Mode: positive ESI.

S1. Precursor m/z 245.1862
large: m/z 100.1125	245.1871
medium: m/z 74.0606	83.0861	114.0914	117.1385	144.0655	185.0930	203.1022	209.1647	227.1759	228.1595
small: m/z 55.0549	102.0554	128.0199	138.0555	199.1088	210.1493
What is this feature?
C12H25N2O3+; most likely C12H24N2O3 as [M+H]+. No structure assigned. Elutes at 72 s.
Structure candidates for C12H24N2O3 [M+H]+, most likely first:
6-(6-aminohexylamino)-6-oxohexanoic acid, NCCCCCCNC(=O)CCCCC(=O)O (in silico) 19%
not listed 81%
Fragment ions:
245.1871 C12H25N2O3+ precursor
228.1595 C12H22NO3+ loss of NH3
227.1759 C12H23N2O2+ loss of H2O
210.1493 C12H20NO2+ loss of H2O + NH3
209.1647 C12H21N2O+ loss of 2 H2O
144.0655 C6H10NO3+
117.1385 C6H17N2+
114.0914 C6H12NO+
102.0554 C4H8NO2+
100.1125 C6H14N+
83.0861 C6H11+
74.0606 C3H8NO+
55.0549 C4H7+

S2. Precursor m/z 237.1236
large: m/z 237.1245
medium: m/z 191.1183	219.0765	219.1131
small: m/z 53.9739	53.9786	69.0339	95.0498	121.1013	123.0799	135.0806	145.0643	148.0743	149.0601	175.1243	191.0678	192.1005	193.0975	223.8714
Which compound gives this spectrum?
Composition C12H17N2O3+; not identified further. Elutes at 73 s.
Fragment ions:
237.1245 C12H17N2O3+ precursor
219.1131 C12H15N2O2+ loss of H2O
193.0975 C10H13N2O2+ loss of C2H4O
191.1183 C11H15N2O+ loss of CH2O2
175.1243 C11H15N2+ loss of CH2O3
149.0601 C9H9O2+ loss of C3H8N2O
135.0806 C9H11O+
121.1013 C9H13+
95.0498 C6H7O+
69.0339 C4H5O+

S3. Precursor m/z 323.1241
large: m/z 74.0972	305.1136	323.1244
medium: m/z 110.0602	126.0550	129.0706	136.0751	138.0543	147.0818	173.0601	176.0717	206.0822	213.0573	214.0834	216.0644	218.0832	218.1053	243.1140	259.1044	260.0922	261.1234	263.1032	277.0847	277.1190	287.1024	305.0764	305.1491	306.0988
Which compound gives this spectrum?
Tentative composition C15H19N2O6+. Elutes at 75 s.
Fragment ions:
323.1244 C15H19N2O6+ precursor
306.0988 C15H16NO6+ loss of NH3
305.1136 C15H17N2O5+ loss of H2O
277.1190 C14H17N2O4+ loss of CH2O2
263.1032 C13H15N2O4+ loss of C2H4O2
261.1234 C14H17N2O3+ loss of CH2O3
260.0922 C14H14NO4+ loss of CH5NO2
243.1140 C14H15N2O2+ loss of CH4O4
218.1053 C12H14N2O2+•
216.0644 C9H12O6+•
206.0822 C11H12NO3+
176.0717 C10H10NO2+
173.0601 C11H9O2+
147.0818 C10H11O+
129.0706 C10H9+
126.0550 C6H8NO2+
110.0602 C6H8NO+
74.0972 C4H12N+

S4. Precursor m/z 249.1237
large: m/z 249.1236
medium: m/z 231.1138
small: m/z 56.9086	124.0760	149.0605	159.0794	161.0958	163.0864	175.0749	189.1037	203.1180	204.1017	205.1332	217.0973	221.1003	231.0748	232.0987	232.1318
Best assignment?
Composition C13H17N2O3+; not identified further. Elutes at 76 s.
Fragment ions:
249.1236 C13H17N2O3+ precursor
231.1138 C13H15N2O2+ loss of H2O
217.0973 C12H13N2O2+ loss of CH4O
204.1017 C12H14NO2+ loss of CH3NO
203.1180 C12H15N2O+ loss of CH2O2
189.1037 C11H13N2O+ loss of C2H4O2
163.0864 C9H11N2O+ loss of C4H6O2
161.0958 C11H13O+ loss of C2H4N2O2
149.0605 C9H9O2+
124.0760 C7H10NO+

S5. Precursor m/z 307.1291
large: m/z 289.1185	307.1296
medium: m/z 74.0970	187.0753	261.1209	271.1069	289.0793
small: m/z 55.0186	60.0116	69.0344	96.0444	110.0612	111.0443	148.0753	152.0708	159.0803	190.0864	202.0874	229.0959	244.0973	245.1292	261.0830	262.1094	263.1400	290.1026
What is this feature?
Composition C15H19N2O5+; not identified further. Elutes at 76 s.
Fragment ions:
307.1296 C15H19N2O5+ precursor
290.1026 C15H16NO5+ loss of NH3
289.1185 C15H17N2O4+ loss of H2O
263.1400 C14H19N2O3+ loss of CO2
262.1094 C14H16NO4+ loss of CH3NO
245.1292 C14H17N2O2+ loss of CH2O3
244.0973 C14H14NO3+ loss of CH5NO2
229.0959 C10H15NO5+•
202.0874 C12H12NO2+
190.0864 C11H12NO2+
187.0753 C12H11O2+
159.0803 C11H11O+
152.0708 C8H10NO2+
148.0753 C9H10NO+
111.0443 C6H7O2+
110.0612 C6H8NO+
96.0444 C5H6NO+
74.0970 C4H12N+
69.0344 C4H5O+
55.0186 C3H3O+

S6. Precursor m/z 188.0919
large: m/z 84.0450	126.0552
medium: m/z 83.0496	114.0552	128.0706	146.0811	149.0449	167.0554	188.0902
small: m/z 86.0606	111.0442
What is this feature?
Composition C8H14NO4+; not identified further. Likely class: Organooxygen compounds. Elutes at 77 s.
Fragment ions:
188.0902 C8H14NO4+ precursor
146.0811 C6H12NO3+ loss of C2H2O
128.0706 C6H10NO2+ loss of C2H4O2
126.0552 C6H8NO2+ loss of C2H6O2
114.0552 C5H8NO2+ loss of C3H6O2
111.0442 C6H7O2+ loss of C2H7NO2
86.0606 C4H8NO+
84.0450 C4H6NO+
83.0496 C5H7O+

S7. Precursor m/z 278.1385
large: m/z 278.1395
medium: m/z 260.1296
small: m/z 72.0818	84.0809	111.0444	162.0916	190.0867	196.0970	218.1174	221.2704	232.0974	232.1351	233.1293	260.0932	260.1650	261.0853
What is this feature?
Composition C15H20NO4+; not identified further. Elutes at 82 s.
Fragment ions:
278.1395 C15H20NO4+ precursor
260.1296 C15H18NO3+ loss of H2O
232.1351 C14H18NO2+ loss of CH2O2
232.0974 C13H14NO3+ loss of C2H6O
218.1174 C13H16NO2+ loss of C2H4O2
196.0970 C10H14NO3+ loss of C5H6O
190.0867 C11H12NO2+ loss of C4H8O2
162.0916 C10H12NO+
111.0444 C6H7O2+
84.0809 C5H10N+
72.0818 C4H10N+

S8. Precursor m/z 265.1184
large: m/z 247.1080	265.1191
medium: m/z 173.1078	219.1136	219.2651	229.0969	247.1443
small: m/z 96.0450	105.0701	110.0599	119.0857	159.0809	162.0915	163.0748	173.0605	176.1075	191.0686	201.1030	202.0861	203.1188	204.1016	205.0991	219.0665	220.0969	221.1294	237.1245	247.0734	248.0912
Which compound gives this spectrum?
Composition C13H17N2O4+; not identified further. Elutes at 85 s.
Fragment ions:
265.1191 C13H17N2O4+ precursor
247.1080 C13H15N2O3+ loss of H2O
237.1245 C12H17N2O3+ loss of CO
221.1294 C12H17N2O2+ loss of CO2
220.0969 C12H14NO3+ loss of CH3NO
219.1136 C12H15N2O2+ loss of CH2O2
219.0665 C12H11O4+ loss of CH6N2
203.1188 C12H15N2O+ loss of CH2O3
202.0861 C12H12NO2+ loss of CH5NO2
201.1030 C12H13N2O+ loss of CH2O2 + H2O
176.1075 C11H14NO+ loss of C2H3NO3
173.1078 C11H13N2+ loss of C2H4O4
173.0605 C11H9O2+ loss of C2H8N2O2
162.0915 C10H12NO+
159.0809 C11H11O+
119.0857 C9H11+
110.0599 C6H8NO+
105.0701 C8H9+
96.0450 C5H6NO+

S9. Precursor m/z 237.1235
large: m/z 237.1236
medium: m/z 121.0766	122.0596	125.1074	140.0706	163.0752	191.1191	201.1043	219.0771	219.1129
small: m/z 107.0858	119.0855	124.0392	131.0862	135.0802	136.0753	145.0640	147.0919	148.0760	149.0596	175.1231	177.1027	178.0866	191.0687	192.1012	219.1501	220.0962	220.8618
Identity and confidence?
Composition C12H17N2O3+; not identified further. Elutes at 86 s.
Fragment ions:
237.1236 C12H17N2O3+ precursor
219.1129 C12H15N2O2+ loss of H2O
191.1191 C11H15N2O+ loss of CH2O2
178.0866 C10H12NO2+ loss of C2H5NO
177.1027 C10H13N2O+ loss of C2H4O2
175.1231 C11H15N2+ loss of CH2O3
163.0752 C10H11O2+ loss of C2H6N2O
149.0596 C9H9O2+ loss of C3H8N2O
148.0760 C9H10NO+ loss of C3H7NO2
147.0919 C9H11N2+ loss of C3H6O3
140.0706 C7H10NO2+ loss of C5H7NO
136.0753 C8H10NO+
135.0802 C9H11O+
131.0862 C10H11+
125.1074 C7H13N2+
124.0392 C6H6NO2+
122.0596 C7H8NO+
121.0766 C7H9N2+
119.0855 C9H11+
107.0858 C8H11+

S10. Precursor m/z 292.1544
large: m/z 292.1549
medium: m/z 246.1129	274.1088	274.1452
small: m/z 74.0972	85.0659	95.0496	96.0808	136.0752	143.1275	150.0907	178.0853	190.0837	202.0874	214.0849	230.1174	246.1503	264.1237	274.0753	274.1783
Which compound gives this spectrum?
Composition C16H22NO4+; not identified further. Elutes at 89 s.
Structure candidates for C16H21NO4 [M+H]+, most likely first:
CCN(CC)c1ccc2c(c1)OC(=O)C(CC(=O)O)C2C 17%
not listed 83%
Fragment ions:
292.1549 C16H22NO4+ precursor
274.1452 C16H20NO3+ loss of H2O
264.1237 C14H18NO4+ loss of C2H4
246.1503 C15H20NO2+ loss of CH2O2
246.1129 C14H16NO3+ loss of C2H6O
202.0874 C12H12NO2+ loss of C4H10O2
96.0808 C6H10N+
95.0496 C6H7O+
85.0659 C5H9O+
74.0972 C4H12N+

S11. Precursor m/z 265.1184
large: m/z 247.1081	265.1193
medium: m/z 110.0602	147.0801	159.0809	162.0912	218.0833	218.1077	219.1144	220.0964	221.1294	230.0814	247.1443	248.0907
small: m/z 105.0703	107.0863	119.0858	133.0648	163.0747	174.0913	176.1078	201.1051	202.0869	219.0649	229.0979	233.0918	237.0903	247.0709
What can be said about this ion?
Composition C13H17N2O4+; not identified further. Elutes at 91 s.
Fragment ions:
265.1193 C13H17N2O4+ precursor
247.1081 C13H15N2O3+ loss of H2O
230.0814 C13H12NO3+ loss of H2O + NH3
229.0979 C13H13N2O2+ loss of 2 H2O
221.1294 C12H17N2O2+ loss of CO2
219.1144 C12H15N2O2+ loss of CH2O2
202.0869 C12H12NO2+ loss of CH5NO2
176.1078 C11H14NO+ loss of C2H3NO3
174.0913 C11H12NO+ loss of C2H5NO3
162.0912 C10H12NO+
159.0809 C11H11O+
147.0801 C10H11O+
133.0648 C9H9O+
119.0858 C9H11+
110.0602 C6H8NO+
107.0863 C8H11+
105.0703 C8H9+

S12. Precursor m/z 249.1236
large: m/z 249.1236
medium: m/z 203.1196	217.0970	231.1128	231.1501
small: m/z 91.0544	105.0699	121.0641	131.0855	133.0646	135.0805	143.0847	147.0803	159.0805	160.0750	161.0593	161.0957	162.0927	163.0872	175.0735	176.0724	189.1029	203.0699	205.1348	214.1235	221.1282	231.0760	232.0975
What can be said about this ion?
Composition C13H17N2O3+; not identified further. Elutes at 92 s.
Fragment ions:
249.1236 C13H17N2O3+ precursor
232.0975 C13H14NO3+ loss of NH3
231.1128 C13H15N2O2+ loss of H2O
205.1348 C12H17N2O+ loss of CO2
203.1196 C12H15N2O+ loss of CH2O2
189.1029 C11H13N2O+ loss of C2H4O2
163.0872 C9H11N2O+ loss of C4H6O2
162.0927 C10H12NO+ loss of C3H5NO2
161.0957 C11H13O+ loss of C2H4N2O2
161.0593 C10H9O2+ loss of C3H8N2O
159.0805 C11H11O+ loss of C2H6N2O2
147.0803 C10H11O+
135.0805 C9H11O+
133.0646 C9H9O+
131.0855 C10H11+
105.0699 C8H9+
91.0544 C7H7+

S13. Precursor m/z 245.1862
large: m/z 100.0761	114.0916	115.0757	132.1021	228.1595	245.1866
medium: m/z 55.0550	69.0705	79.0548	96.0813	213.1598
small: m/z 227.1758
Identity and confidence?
C12H25N2O3+; most likely C12H24N2O3 as [M+H]+. No structure assigned. Likely class: Fatty Acyls. Elutes at 96 s.
Structure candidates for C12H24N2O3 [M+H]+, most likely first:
N-(6-aminohexanoyl)-6-aminohexanoic acid, NCCCCCC(=O)NCCCCCC(=O)O 43%
not listed 57%
Fragment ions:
245.1866 C12H25N2O3+ precursor
228.1595 C12H22NO3+ loss of NH3
227.1758 C12H23N2O2+ loss of H2O
213.1598 C11H21N2O2+ loss of CH4O
132.1021 C6H14NO2+
115.0757 C6H11O2+
114.0916 C6H12NO+
100.0761 C5H10NO+
96.0813 C6H10N+
79.0548 C6H7+
69.0705 C5H9+
55.0550 C4H7+

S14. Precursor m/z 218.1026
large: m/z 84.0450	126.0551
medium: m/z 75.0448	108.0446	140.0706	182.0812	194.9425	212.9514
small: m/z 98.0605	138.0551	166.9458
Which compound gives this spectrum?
Composition C9H16NO5+; not identified further. Elutes at 98 s.
Structure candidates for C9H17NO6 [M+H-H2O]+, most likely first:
COCC1OC(O)C(NC(C)=O)C(O)C1O 16%
COC1C(CO)OC(O)C(NC(C)=O)C1O 5%
COC1C(O)C(CO)OC(O)C1NC(C)=O 3%
not listed 76%
Fragment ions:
182.0812 C9H12NO3+ loss of 2 H2O
140.0706 C7H10NO2+ loss of C2H6O3
138.0551 C7H8NO2+ loss of C2H8O3
126.0551 C6H8NO2+ loss of C3H8O3
108.0446 C6H6NO+
98.0605 C5H8NO+
84.0450 C4H6NO+
75.0448 C3H7O2+

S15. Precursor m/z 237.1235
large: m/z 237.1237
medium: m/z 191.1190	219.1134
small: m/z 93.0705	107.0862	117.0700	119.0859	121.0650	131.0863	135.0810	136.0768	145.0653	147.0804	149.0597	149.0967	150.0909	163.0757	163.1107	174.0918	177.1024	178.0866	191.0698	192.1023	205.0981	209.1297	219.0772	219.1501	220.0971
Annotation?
Composition C12H17N2O3+; not identified further. Elutes at 100 s.
Fragment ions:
237.1237 C12H17N2O3+ precursor
220.0971 C12H14NO3+ loss of NH3
219.1134 C12H15N2O2+ loss of H2O
209.1297 C11H17N2O2+ loss of CO
205.0981 C11H13N2O2+ loss of CH4O
192.1023 C11H14NO2+ loss of CH3NO
191.1190 C11H15N2O+ loss of CH2O2
178.0866 C10H12NO2+ loss of C2H5NO
177.1024 C10H13N2O+ loss of C2H4O2
174.0918 C11H12NO+ loss of CH5NO2
163.0757 C10H11O2+ loss of C2H6N2O
150.0909 C9H12NO+ loss of C3H5NO2
149.0967 C10H13O+ loss of C2H4N2O2
149.0597 C9H9O2+ loss of C3H8N2O
147.0804 C10H11O+ loss of C2H6N2O2
145.0653 C10H9O+ loss of C2H8N2O2
136.0768 C8H10NO+
135.0810 C9H11O+
131.0863 C10H11+
121.0650 C8H9O+
119.0859 C9H11+
117.0700 C9H9+
107.0862 C8H11+
93.0705 C7H9+

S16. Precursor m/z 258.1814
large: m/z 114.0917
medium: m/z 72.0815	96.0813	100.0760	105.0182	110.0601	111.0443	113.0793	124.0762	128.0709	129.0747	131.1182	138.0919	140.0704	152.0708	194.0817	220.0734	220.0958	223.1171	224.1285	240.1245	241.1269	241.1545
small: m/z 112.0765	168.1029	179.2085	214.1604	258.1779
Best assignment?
Composition C12H24N3O3+; not identified further. Elutes at 100 s.
Fragment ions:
168.1029 C9H14NO2+ loss of C3H10N2O
140.0704 C7H10NO2+
138.0919 C8H12NO+
131.1182 C6H15N2O+
128.0709 C6H10NO2+
124.0762 C7H10NO+
114.0917 C6H12NO+
112.0765 C6H10NO+
111.0443 C6H7O2+
110.0601 C6H8NO+
100.0760 C5H10NO+
96.0813 C6H10N+
72.0815 C4H10N+

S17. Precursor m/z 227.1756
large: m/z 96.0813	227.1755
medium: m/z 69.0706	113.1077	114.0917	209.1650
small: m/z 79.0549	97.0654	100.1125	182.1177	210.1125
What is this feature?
Composition C12H23N2O2+; not identified further. Elutes at 101 s.
Fragment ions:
227.1755 C12H23N2O2+ precursor
209.1650 C12H21N2O+ loss of H2O
182.1177 C10H16NO2+ loss of C2H7N
114.0917 C6H12NO+
113.1077 C6H13N2+
100.1125 C6H14N+
97.0654 C6H9O+
96.0813 C6H10N+
79.0549 C6H7+
69.0706 C5H9+

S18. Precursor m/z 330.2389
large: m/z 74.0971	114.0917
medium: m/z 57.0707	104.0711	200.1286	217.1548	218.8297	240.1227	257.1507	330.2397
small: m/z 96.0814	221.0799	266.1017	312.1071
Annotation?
Composition C16H32N3O4+; not identified further. Likely class: Carboxylic acids and derivatives. Elutes at 103 s.
Fragment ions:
330.2397 C16H32N3O4+ precursor
257.1507 C12H21N2O4+ loss of C4H11N
217.1548 C10H21N2O3+
200.1286 C10H18NO3+
114.0917 C6H12NO+
104.0711 C4H10NO2+
96.0814 C6H10N+
74.0971 C4H12N+
57.0707 C4H9+

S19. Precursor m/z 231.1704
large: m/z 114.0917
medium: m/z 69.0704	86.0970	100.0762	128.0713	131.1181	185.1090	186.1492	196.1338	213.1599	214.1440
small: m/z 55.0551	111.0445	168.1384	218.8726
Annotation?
Composition C11H23N2O3+; not identified further. Elutes at 105 s.
Structure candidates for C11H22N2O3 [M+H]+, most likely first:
6-(5-hydroxypentanoylamino)hexanamide, NC(=O)CCCCCNC(=O)CCCCO 18%
not listed 82%
Fragment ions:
214.1440 C11H20NO3+ loss of NH3
213.1599 C11H21N2O2+ loss of H2O
196.1338 C11H18NO2+ loss of H2O + NH3
186.1492 C10H20NO2+ loss of CH3NO
168.1384 C10H18NO+ loss of CH5NO2
131.1181 C6H15N2O+
128.0713 C6H10NO2+
114.0917 C6H12NO+
111.0445 C6H7O2+
100.0762 C5H10NO+
86.0970 C5H12N+
69.0704 C5H9+
55.0551 C4H7+

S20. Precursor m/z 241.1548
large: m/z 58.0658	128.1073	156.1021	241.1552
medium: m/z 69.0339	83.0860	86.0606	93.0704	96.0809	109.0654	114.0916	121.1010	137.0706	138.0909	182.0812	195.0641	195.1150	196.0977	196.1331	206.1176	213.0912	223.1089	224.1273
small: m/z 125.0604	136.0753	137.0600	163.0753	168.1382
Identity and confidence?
C12H21N2O3+; most likely C12H20N2O3 as [M+H]+. No structure assigned. Elutes at 110 s.
Fragment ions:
241.1552 C12H21N2O3+ precursor
206.1176 C12H16NO2+ loss of H2O + NH3
196.1331 C11H18NO2+ loss of CH3NO
196.0977 C10H14NO3+ loss of C2H7N
182.0812 C9H12NO3+ loss of C3H9N
168.1382 C10H18NO+ loss of C2H3NO2
163.0753 C10H11O2+ loss of C2H10N2O
156.1021 C8H14NO2+ loss of C4H7NO
138.0909 C8H12NO+
137.0706 C7H9N2O+
137.0600 C8H9O2+
136.0753 C8H10NO+
128.1073 C7H14NO+
125.0604 C7H9O2+
121.1010 C9H13+
114.0916 C6H12NO+
109.0654 C7H9O+
96.0809 C6H10N+
93.0704 C7H9+
86.0606 C4H8NO+
83.0860 C6H11+
69.0339 C4H5O+
58.0658 C3H8N+

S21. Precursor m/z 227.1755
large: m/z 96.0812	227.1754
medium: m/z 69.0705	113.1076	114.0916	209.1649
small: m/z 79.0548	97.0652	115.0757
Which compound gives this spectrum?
Composition C12H23N2O2+; not identified further. Elutes at 111 s.
Fragment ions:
227.1754 C12H23N2O2+ precursor
209.1649 C12H21N2O+ loss of H2O
115.0757 C6H11O2+
114.0916 C6H12NO+
113.1076 C6H13N2+
97.0652 C6H9O+
96.0812 C6H10N+
79.0548 C6H7+
69.0705 C5H9+

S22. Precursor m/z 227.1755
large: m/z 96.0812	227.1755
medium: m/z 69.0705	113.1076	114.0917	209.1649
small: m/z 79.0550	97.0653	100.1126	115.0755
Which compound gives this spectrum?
Composition C12H23N2O2+; not identified further. Elutes at 117 s.
Fragment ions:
227.1755 C12H23N2O2+ precursor
209.1649 C12H21N2O+ loss of H2O
115.0755 C6H11O2+
114.0917 C6H12NO+
113.1076 C6H13N2+
100.1126 C6H14N+
97.0653 C6H9O+
96.0812 C6H10N+
79.0550 C6H7+
69.0705 C5H9+

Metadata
Source given for the study: environmental samples
Instrument: Q Exactive HF
Preparation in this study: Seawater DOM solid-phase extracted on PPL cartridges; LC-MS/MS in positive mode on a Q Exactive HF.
Sample metadata: material: seawater dissolved organic matter; extract: PPL solid-phase extraction; method: LC-MS/MS positive mode, Q Exactive HF; setting: ocean cast 12
Study: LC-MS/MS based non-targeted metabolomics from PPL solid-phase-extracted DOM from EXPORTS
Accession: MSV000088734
